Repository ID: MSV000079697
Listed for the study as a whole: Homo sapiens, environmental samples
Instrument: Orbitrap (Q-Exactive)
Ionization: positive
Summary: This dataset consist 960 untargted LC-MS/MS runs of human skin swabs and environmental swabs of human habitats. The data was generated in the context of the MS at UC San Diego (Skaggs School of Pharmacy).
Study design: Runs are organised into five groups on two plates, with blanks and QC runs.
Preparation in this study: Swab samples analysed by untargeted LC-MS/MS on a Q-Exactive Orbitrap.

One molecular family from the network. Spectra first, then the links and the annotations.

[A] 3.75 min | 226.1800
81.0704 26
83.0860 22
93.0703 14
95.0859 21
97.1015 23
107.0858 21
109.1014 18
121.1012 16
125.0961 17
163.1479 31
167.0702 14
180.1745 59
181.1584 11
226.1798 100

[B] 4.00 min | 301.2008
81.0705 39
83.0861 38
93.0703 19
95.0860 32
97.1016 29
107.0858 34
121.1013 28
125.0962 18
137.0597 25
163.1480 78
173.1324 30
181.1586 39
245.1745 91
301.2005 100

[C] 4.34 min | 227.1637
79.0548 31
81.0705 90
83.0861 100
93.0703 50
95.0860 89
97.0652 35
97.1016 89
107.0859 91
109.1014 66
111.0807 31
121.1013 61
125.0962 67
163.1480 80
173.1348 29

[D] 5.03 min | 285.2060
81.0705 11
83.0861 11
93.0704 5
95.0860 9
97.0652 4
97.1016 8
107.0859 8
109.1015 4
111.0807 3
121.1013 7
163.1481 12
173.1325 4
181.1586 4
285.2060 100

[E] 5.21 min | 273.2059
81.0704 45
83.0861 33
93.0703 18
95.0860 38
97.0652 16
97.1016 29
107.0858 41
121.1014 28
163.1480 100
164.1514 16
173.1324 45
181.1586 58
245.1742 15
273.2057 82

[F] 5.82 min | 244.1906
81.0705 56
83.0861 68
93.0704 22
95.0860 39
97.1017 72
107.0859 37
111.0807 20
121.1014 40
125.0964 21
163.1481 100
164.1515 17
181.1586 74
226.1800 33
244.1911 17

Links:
D - C: 58.0423 (+C3H6O)
E - C: 46.0421 (+C2H6O)
F - C: 17.0268 (+H3N)
C - A: 0.9837 (+O -HN)
B - C: 74.0370 (+C3H6O2)

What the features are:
C: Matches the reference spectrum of Brassylic acid. Formula C13H24O4, ion [M+H-H2O]+, structure O=C(O)CCCCCCCCCCCC(=O)O. In shorthand, FA 13:1;O2. Chain isomers are possible.
D: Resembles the [M+H-H2O]+ spectrum of Brassylic acid (O=C(O)CCCCCCCCCCCC(=O)O, m/z 227.1642); the precursor differs by +C3H6O. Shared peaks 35, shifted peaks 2. That gives C16H29O4+.
E: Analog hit: Brassylic acid | O=C(O)CCCCCCCCCCCC(=O)O | [M+H]+ | delta +28.0313 | +C2H4. (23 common, 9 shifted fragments) That gives C15H28O4 ([M+H]+). Probably C2H4 more (chain two carbons longer, or two methyls); the site is not known. The scaffold is a hypothesis.
F: Ion formula C13H26NO3+; adduct and structure open.
A: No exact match. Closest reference: Brassylic acid, O=C(O)CCCCCCCCCCCC(=O)O ([M+H-H2O]+ 227.1642), shifted by -0.9840 (+HN -O). (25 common, 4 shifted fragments) That gives C13H24NO2+. The scaffold is a hypothesis.
B: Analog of Brassylic acid (O=C(O)CCCCCCCCCCCC(=O)O); mass difference +56.0262, +C3H4O. (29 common, 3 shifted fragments) Formula C16H28O5, [M+H]+. The formula is firmer than the structure.
